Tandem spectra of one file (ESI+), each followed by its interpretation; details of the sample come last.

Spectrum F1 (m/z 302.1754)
133.0270 0.057; 135.0443 0.235 C8H7O2+ (loss of C10H17NO); 151.0394 0.030; 161.0507 0.050; 173.0960 0.038; 175.0754 0.047 C11H11O2+ (loss of C7H13NO); 178.0498 1.000 C9H8NO3+ (loss of C9H16); 179.0544 0.106; 189.0903 0.055 C12H13O2+ (loss of C6H11NO); 192.0646 0.061 C10H10NO3+ (loss of C8H14); 201.0902 0.077 C13H13O2+ (loss of C5H11NO); 206.0840 0.051; 220.0958 0.063 C12H14NO3+ (loss of C6H10); 234.1142 0.033; 246.1159 0.051; 257.1553 0.198; 258.1584 0.042; 302.1753 0.346 C18H24NO3+ (precursor).
Result: Ion C18H24NO3+, likely [M+H]+ of C18H23NO3; structure open. Likely class: Prenol lipids. (p = 0.98). Observed at 6.6 min.

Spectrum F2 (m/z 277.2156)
83.0855 0.078 C6H11+ (loss of C12H18O2); 91.0543 0.107 C7H7+ (loss of C11H22O2); 93.0696 0.505 C7H9+ (loss of C11H20O2); 105.0699 0.188 C8H9+ (loss of C10H20O2); 107.0844 0.157; 109.1015 0.087 C8H13+ (loss of C10H16O2); 119.0843 0.142; 121.1015 0.280 C9H13+ (loss of C9H16O2); 131.0871 0.100; 133.1015 0.209 C10H13+ (loss of C8H16O2); 135.1172 0.383 C10H15+ (loss of C8H14O2); 149.1323 0.127 C11H17+ (loss of C7H12O2); 159.1173 0.074 C12H15+ (loss of C6H14O2); 161.1319 0.121 C12H17+ (loss of C6H12O2); 177.1640 0.074 C13H21+ (loss of C5H8O2); 213.1664 0.078; 259.2040 0.116; 277.2161 1.000 C18H29O2+ (precursor).
Result: Composition C18H29O2+; not identified further. (p = 1.00). Observed at 6.7 min.

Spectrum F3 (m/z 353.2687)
81.0696 0.145 C6H9+; 95.0854 0.172 C7H11+; 109.1016 0.121 C8H13+; 121.1010 0.108 C9H13+; 123.1168 0.143 C9H15+; 131.0843 0.068; 135.1167 0.119 C10H15+; 137.1322 0.071 C10H17+; 149.1331 0.107 C11H17+; 163.1484 0.094 C12H19+ (loss of C9H18O4); 173.1322 0.081 C13H17+ (loss of C8H20O4); 195.1230 0.076; 243.2114 0.234 C18H27+ (loss of C3H10O4); 261.2219 1.000 C18H29O+ (loss of C3H8O3); 262.2263 0.131; 279.2331 0.076; 335.2617 0.244; 353.2701 0.657 C21H37O4+ (precursor).
Result: Composition C21H37O4+; not identified further. Likely class: Fatty Acyls. (p = 1.00). Observed at 6.8 min.

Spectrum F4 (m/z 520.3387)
104.1068 0.434 C5H14NO+; 122.1050 0.025; 124.9986 0.098; 166.0622 0.046 C5H13NO3P+; 184.0726 1.000 C5H15NO4P+; 185.0756 0.041; 259.0964 0.139 C15H15O4+; 260.0986 0.047; 261.2209 0.038; 262.2213 0.032; 263.2290 0.051; 264.2299 0.028; 277.1384 0.043; 356.2749 0.028; 406.1777 0.026; 502.3289 0.070 C26H49NO6P+ (loss of H2O); 503.3257 0.031; 520.3395 0.829 C26H51NO7P+ (precursor).
Result: [M+H]+ of LPC 18:2, C26H50NO7P (rule-based lipid annotation). Observed at 7.0 min.

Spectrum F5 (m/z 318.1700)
123.0434 0.051 C7H7O2+ (loss of C11H17NO2); 149.0228 0.369 C8H5O3+ (loss of C10H19NO); 150.0269 0.038; 164.0464 0.036; 167.0340 0.029; 177.0426 0.047; 194.0446 1.000 C9H8NO4+ (loss of C9H16); 195.0471 0.102; 208.0620 0.048; 262.1071 0.041 C14H16NO4+ (loss of C4H8); 318.1703 0.121 C18H24NO4+ (precursor).
Result: Composition C18H24NO4+; not identified further. (p = 1.00). Observed at 7.1 min.

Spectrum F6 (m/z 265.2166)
81.0695 0.635 C6H9+ (loss of C11H20O2); 82.0736 0.071; 83.0840 0.145; 93.0695 0.372 C7H9+ (loss of C10H20O2); 95.0856 0.473 C7H11+ (loss of C10H18O2); 97.1004 0.082 C7H13+ (loss of C10H16O2); 107.0856 0.469 C8H11+ (loss of C9H18O2); 109.1000 0.495; 111.1152 0.112; 121.1005 0.578 C9H13+ (loss of C8H16O2); 122.1040 0.095; 123.1171 0.429 C9H15+ (loss of C8H14O2); 135.1159 0.599 C10H15+ (loss of C7H14O2); 141.0202 0.075; 149.1329 1.000 C11H17+ (loss of C6H12O2); 163.1472 0.264 C12H19+ (loss of C5H10O2); 205.1952 0.651 C15H25+ (loss of C2H4O2); 265.2164 0.495 C17H29O2+ (precursor).
Result: Composition C17H29O2+; not identified further. (p = 1.00). Observed at 7.1 min.

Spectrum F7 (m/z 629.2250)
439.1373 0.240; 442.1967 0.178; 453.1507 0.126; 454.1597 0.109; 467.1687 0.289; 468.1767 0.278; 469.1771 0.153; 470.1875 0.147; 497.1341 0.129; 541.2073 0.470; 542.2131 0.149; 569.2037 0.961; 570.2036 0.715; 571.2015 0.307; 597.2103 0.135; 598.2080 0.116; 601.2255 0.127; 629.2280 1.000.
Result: Unknown. Observed at 7.2 min.

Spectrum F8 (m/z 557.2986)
81.0695 0.026; 83.0853 0.033; 85.1006 0.087 C6H13+; 95.0867 0.079; 109.1014 0.076 C8H13+; 123.1162 0.064 C9H15+; 151.1479 0.040 C11H19+; 162.0576 0.021; 239.2375 0.521 C16H31O+; 240.2417 0.081; 257.2467 0.092 C16H33O2+; 313.2746 1.000 C19H37O3+; 314.2751 0.249; 327.1562 0.035; 331.2849 0.509 C19H39O4+; 332.2874 0.068; 465.2552 0.021; 539.2859 0.039.
Result: Ion C25H49O11S+, likely [M+H]+ of C25H48O11S; structure open. Likely class: Glycerolipids. (p = 0.98). Observed at 7.2 min.

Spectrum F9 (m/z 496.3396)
86.0952 0.251; 104.1067 0.370 C5H14NO+; 121.1044 0.084; 184.0737 1.000 C5H15NO4P+; 185.0763 0.088; 191.1051 0.075; 236.1521 0.077; 251.0675 0.190 C9H16O6P+; 257.0596 0.068; 259.1010 0.095; 265.0831 0.075 C10H18O6P+; 267.0994 0.170 C10H20O6P+; 267.1619 0.077; 281.0822 0.122; 311.1583 0.071; 478.3307 0.183 C24H49NO6P+ (loss of H2O); 481.3748 0.123; 496.3401 0.922 C24H51NO7P+ (precursor).
Result: LPC 16:0, C24H50NO7P, [M+H]+; lysophosphatidylcholine by its class-specific fragments. Observed at 7.3 min.

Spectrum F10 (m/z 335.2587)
79.0533 0.060 C6H7+; 81.0703 0.173 C6H9+; 93.0699 0.070 C7H9+; 95.0486 0.030 C6H7O+; 95.0854 0.116 C7H11+; 96.0869 0.050; 107.0854 0.040 C8H11+; 109.1004 0.111 C8H13+; 121.0992 0.064; 133.1006 0.040 C10H13+; 139.1111 0.070 C9H15O+ (loss of C12H20O2); 149.1320 0.044 C11H17+ (loss of C10H18O3); 161.1307 0.052; 261.2250 0.084; 266.0551 0.028; 298.0764 0.028; 315.1095 0.030; 335.2591 1.000 C21H35O3+ (precursor).
Result: Composition C21H35O3+; not identified further. (p = 0.98). Observed at 7.4 min.

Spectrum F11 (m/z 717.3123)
409.2007 0.099; 424.2240 0.075; 493.2217 0.043; 497.2559 0.150; 498.2543 0.085; 525.2472 0.047; 527.2267 0.051; 553.2047 0.058; 554.2126 0.047; 555.2630 0.167; 556.2650 0.073; 598.2715 0.138; 599.2878 0.046; 625.2621 0.094; 699.3024 0.392 C36H42F3N4O7+ (loss of H2O); 700.3058 0.132; 701.3091 0.058; 717.3140 1.000 C36H44F3N4O8+ (precursor).
Result: Ion C36H44F3N4O8+; neutral C36H43F3N4O8, RDBE 16; structure open. Observed at 8.1 min.

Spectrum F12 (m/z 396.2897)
81.0689 0.044 C6H9+; 93.0696 0.051 C7H9+; 121.0644 1.000 C8H9O+; 121.1006 0.067 C9H13+; 122.0684 0.073; 135.1165 0.061 C10H15+; 136.0771 0.072; 138.0919 0.569 C8H12NO+; 139.0905 0.046; 161.1336 0.102; 171.1148 0.069; 175.1490 0.115 C13H19+; 234.1513 0.097; 248.1641 0.056 C15H22NO2+ (loss of C11H16); 259.2060 0.181 C18H27O+ (loss of C8H11NO); 262.1813 0.050; 288.1979 0.044; 396.2901 0.690 C26H38NO2+ (precursor).
Result: Ion C26H38NO2+, likely [M+H]+ of C26H37NO2; structure open. Likely class: Phenols. (p = 0.93). Observed at 8.3 min.

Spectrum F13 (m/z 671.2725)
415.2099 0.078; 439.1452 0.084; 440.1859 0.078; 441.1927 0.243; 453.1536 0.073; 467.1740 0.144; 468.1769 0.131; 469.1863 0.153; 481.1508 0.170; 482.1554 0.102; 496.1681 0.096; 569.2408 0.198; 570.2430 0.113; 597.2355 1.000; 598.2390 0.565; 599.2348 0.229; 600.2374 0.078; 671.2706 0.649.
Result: Not annotated. Observed at 8.7 min.

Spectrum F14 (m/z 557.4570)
81.0701 0.219 C6H9+; 83.0853 0.055 C6H11+; 95.0857 0.147 C7H11+; 109.1012 0.183 C8H13+; 123.1171 0.159 C9H15+; 137.1328 0.182 C10H17+; 151.1486 0.083 C11H19+; 165.1280 0.056 C11H17O+; 173.1333 0.048 C13H17+; 179.1398 0.058; 187.1496 0.068; 223.1678 0.049; 261.2200 0.054 C18H29O+; 279.2315 1.000 C18H31O2+; 280.2349 0.199; 281.0851 0.120; 301.2232 0.144; 557.4536 0.147 C36H61O4+ (precursor).
Result: Composition C36H61O4+; not identified further. Likely class: Fatty Acyls. (p = 1.00). Observed at 8.9 min.

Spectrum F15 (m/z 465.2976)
81.0706 0.048 C6H9+; 83.0840 0.025; 97.0985 0.045; 98.9833 0.104 H4O4P+; 121.1005 0.028; 123.1152 0.058; 127.0146 0.149 C2H8O4P+; 155.0097 0.247 C3H8O5P+; 183.0069 0.034; 183.0414 0.792 C5H12O5P+; 184.0466 0.060; 201.0527 0.127 C5H14O6P+; 337.2734 0.028; 339.2901 1.000 C21H39O3+ (loss of C2H7O4P); 340.2955 0.173; 368.3521 0.029; 447.2838 0.121; 448.2894 0.050.
Result: Ion C23H46O7P+, likely [M+H]+ of C23H45O7P; structure open. Likely class: Glycerophospholipids. (p = 0.95). Observed at 9.1 min.
Possible structures for C23H45O7P [M+H]+ (probability): CCCCCCCCC=CCCCCCCCC(=O)OCC(O)COP(=O)(O)OCC, p=0.48; CCCCCCCCC=CCCCCCCCC(=O)OCC(O)COP(=O)(OC)OC, p=0.19; other, p=0.33

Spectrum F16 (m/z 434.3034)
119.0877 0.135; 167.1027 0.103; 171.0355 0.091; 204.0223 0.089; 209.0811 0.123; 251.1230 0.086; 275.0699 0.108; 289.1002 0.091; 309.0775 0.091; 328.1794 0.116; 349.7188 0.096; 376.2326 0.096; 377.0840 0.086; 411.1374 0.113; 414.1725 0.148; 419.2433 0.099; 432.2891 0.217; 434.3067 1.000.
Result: No annotation. Observed at 9.2 min.

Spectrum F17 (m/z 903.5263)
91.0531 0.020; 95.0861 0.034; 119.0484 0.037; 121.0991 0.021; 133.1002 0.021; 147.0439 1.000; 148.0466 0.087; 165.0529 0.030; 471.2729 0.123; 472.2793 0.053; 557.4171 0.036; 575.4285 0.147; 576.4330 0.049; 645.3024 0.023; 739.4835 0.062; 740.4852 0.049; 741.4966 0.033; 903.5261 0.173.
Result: Not annotated. Observed at 9.3 min.

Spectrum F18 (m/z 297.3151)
81.0695 0.243 C6H9+; 83.0855 0.977 C6H11+; 85.1006 0.824 C6H13+; 86.1036 0.243; 97.1011 1.000 C7H13+; 99.1173 0.166 C7H15+ (loss of C13H26O); 111.1167 0.476 C8H15+ (loss of C12H26O); 113.1292 0.135; 125.1322 0.256 C9H17+ (loss of C11H24O); 127.1475 0.251 C9H19+ (loss of C11H22O); 141.1640 0.171 C10H21+ (loss of C10H20O); 143.1449 0.156; 147.0420 0.143; 155.1820 0.135; 175.0378 0.345; 199.2048 0.164 C13H27O+ (loss of C7H14); 229.0823 0.120; 257.2422 0.151.
Result: Composition C20H41O+; not identified further. (p = 0.98). Observed at 10.0 min.

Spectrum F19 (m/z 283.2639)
81.0700 0.378 C6H9+; 83.0850 0.232 C6H11+; 88.0757 0.334; 95.0838 0.331; 97.1000 0.220; 113.0963 0.220 C7H13O+ (loss of C11H22O); 121.1014 0.408 C9H13+ (loss of C9H22O2); 125.0990 0.249; 125.1451 0.147; 135.1164 0.273 C10H15+ (loss of C8H20O2); 144.1427 0.185; 163.1451 0.369; 181.1585 0.214 C12H21O+ (loss of C6H14O); 247.2412 0.660 C18H31+ (loss of 2 H2O); 248.2479 0.364; 265.2516 1.000 C18H33O+ (loss of H2O); 266.2572 0.273; 283.2628 0.141 C18H35O2+ (precursor).
Result: Composition C18H35O2+; not identified further. (p = 1.00). Observed at 10.2 min.

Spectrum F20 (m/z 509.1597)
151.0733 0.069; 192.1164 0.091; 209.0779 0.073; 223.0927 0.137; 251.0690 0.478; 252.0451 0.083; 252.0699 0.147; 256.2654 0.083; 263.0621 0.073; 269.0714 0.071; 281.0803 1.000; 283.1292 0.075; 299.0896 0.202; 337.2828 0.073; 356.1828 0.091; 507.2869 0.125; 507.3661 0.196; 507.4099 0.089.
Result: No confident match or formula. Observed at 10.6 min.

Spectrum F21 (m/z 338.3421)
83.0846 0.135 C6H11+; 95.0859 0.097 C7H11+; 97.1011 0.085 C7H13+; 100.0744 0.069; 111.0802 0.049 C7H11O+; 111.1158 0.058 C8H15+; 114.0912 0.060 C6H12NO+; 121.0998 0.053; 125.1315 0.049 C9H17+; 135.1165 0.081 C10H15+; 142.1198 0.057; 149.1334 0.069 C11H17+ (loss of C11H27NO); 156.1379 0.052 C9H18NO+ (loss of C13H26); 163.1476 0.061 C12H19+ (loss of C10H25NO); 303.3034 0.119 C22H39+ (loss of H2O + NH3); 321.3158 0.145 C22H41O+ (loss of NH3); 322.3214 0.074; 338.3418 1.000 C22H44NO+ (precursor).
Result: Ion C22H44NO+, likely [M+H]+ of C22H43NO; structure open. Likely class: Fatty Acyls. (p = 0.96). Observed at 11.2 min.

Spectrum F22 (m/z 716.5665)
250.2515 0.079; 256.2617 0.109; 262.2526 0.710 C18H32N+; 263.2560 0.148; 280.2612 0.202; 298.2725 0.205; 316.2922 0.081; 516.4785 0.079; 518.4963 0.126; 534.4913 0.213; 535.4938 0.101; 536.5029 0.580 C34H66NO3+ (loss of C6H12O6); 537.5044 0.107; 554.5142 1.000 C34H68NO4+ (loss of C6H10O5); 555.5206 0.476; 556.5211 0.106; 696.5453 0.208; 697.5433 0.092.
Result: Ion C40H78NO9+, likely [M+H]+ of C40H77NO9; structure open. (p = 0.91). Observed at 11.4 min.

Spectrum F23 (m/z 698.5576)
109.1011 0.040; 250.2505 0.056; 256.2639 0.050 C16H34NO+; 262.2535 1.000 C18H32N+; 263.2549 0.202; 280.2657 0.179; 281.2656 0.047; 500.4818 0.069 C34H62NO+ (loss of C6H14O7); 518.4946 0.354 C34H64NO2+ (loss of C6H12O6); 519.5008 0.143; 520.4962 0.051; 573.4869 0.182 C37H65O4+ (loss of C3H11NO4); 574.4861 0.138; 575.5007 0.108 C37H67O4+ (loss of C3H9NO4); 576.5079 0.034; 680.5455 0.438 C40H74NO7+ (loss of H2O); 681.5504 0.246; 682.5494 0.059.
Result: Ion C40H76NO8+, likely [M+H]+ of C40H75NO8; structure open. Likely class: Sphingolipids. (p = 0.95). Observed at 11.8 min.

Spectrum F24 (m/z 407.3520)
81.0701 0.024 C6H9+; 83.0858 0.019; 85.1014 0.026 C6H13+; 95.0499 0.021; 99.0458 0.025; 99.1163 0.021; 123.0458 0.055; 133.0994 0.024; 141.0552 0.562 C7H9O3+; 142.0585 0.059; 194.0520 0.015; 234.0184 0.015; 317.1826 0.033; 319.1994 0.016; 335.1833 0.017; 389.3446 0.056; 405.2467 0.016; 407.3539 1.000 C26H47O3+ (precursor).
Result: Composition C26H47O3+; not identified further. (p = 0.96). Observed at 11.9 min.

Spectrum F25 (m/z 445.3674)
83.0848 0.146 C6H11+; 93.0687 0.181; 97.1008 0.306 C7H13+; 107.0863 0.266 C8H11+; 111.1155 0.125; 121.1001 0.166 C9H13+; 139.0747 1.000 C8H11O2+; 139.1477 0.120 C10H19+; 149.1329 0.135 C11H17+; 163.1489 0.321 C12H19+; 165.0529 0.221; 181.0867 0.150 C10H13O3+; 193.0843 0.188; 289.2909 0.279; 307.3003 0.383 C21H39O+ (loss of C8H10O2); 308.3018 0.120; 417.3716 0.170 C28H49O2+ (loss of CO); 445.3686 0.812 C29H49O3+ (precursor).
Result: Composition C29H49O3+; not identified further. (p = 0.96). Observed at 11.9 min.

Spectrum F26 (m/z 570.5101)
229.0863 0.063; 250.2492 0.045; 252.2675 0.041 C17H34N+; 262.2538 0.322 C18H32N+; 263.2338 0.058; 272.2564 0.060; 280.2651 0.238; 281.2686 0.043; 290.2513 0.048; 298.2746 0.179 C18H36NO2+; 534.4904 0.122; 535.4995 0.040; 552.4999 1.000 C34H66NO4+ (loss of H2O); 553.5063 0.353; 567.3234 0.051; 568.4163 0.047; 568.5688 0.063; 570.5114 0.887 C34H68NO5+ (precursor).
Result: Ion C34H68NO5+, likely [M+H]+ of C34H67NO5; structure open. Likely class: Sphingolipids. (p = 0.96). Observed at 12.1 min.

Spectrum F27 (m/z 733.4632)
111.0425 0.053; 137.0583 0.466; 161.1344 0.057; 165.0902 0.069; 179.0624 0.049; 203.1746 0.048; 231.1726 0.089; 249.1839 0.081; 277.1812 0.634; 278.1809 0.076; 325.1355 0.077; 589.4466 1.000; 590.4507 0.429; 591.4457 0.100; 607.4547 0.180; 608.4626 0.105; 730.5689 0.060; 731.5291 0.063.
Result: No annotation. Observed at 12.2 min.

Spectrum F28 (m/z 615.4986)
95.0856 0.060 C7H11+; 107.0845 0.060 C8H11+; 109.1004 0.094 C8H13+; 121.1012 0.094 C9H13+; 123.1164 0.055 C9H15+; 135.1148 0.088; 137.1322 0.092 C10H17+; 145.1004 0.084 C11H13+; 149.1319 0.098 C11H17+; 161.1336 0.064; 261.2219 0.152 C18H29O+; 335.2582 0.298 C21H35O3+; 336.2618 0.064; 337.2755 0.241; 541.4644 0.059; 597.4860 0.194 C39H65O4+ (loss of H2O); 598.4919 0.100; 615.4995 1.000 C39H67O5+ (precursor).
Result: Best ion formula, uncertain: C39H67O5+. Observed at 12.3 min.

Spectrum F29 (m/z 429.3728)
85.1012 0.012; 125.1334 0.013; 149.0965 0.044 C10H13O+; 163.1114 0.084 C11H15O+; 165.0906 0.332 C10H13O2+; 166.0938 0.047; 173.0995 0.014; 177.0889 0.047; 177.1292 0.012; 187.1102 0.014; 191.1049 0.043; 205.1221 0.058 C13H17O2+; 219.1381 0.033 C14H19O2+; 233.1548 0.020; 275.2018 0.017; 303.2324 0.015 C20H31O2+ (loss of C9H18); 411.3627 0.020 C29H47O+ (loss of H2O); 429.3735 1.000 C29H49O2+ (precursor).
Result: Composition C29H49O2+; not identified further. Likely class: Prenol lipids. (p = 0.98). Observed at 12.4 min.
Possible structures for C29H48O2 [M+H]+ (probability): Cc1c(C)c2c(c(C)c1O)CCC(C)(C=CCC(C)CCCC(C)CCCC(C)C)O2, p=0.26; other, p=0.74

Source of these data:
Sample origin: Citrus sinensis
Acquired on: maXis 4G
Study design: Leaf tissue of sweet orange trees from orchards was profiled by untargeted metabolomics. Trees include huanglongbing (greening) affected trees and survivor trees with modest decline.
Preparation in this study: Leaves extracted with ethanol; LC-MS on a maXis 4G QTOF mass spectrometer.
Material: leaf
Extract: ethanol
Method: maXis 4G LC-MS
Study: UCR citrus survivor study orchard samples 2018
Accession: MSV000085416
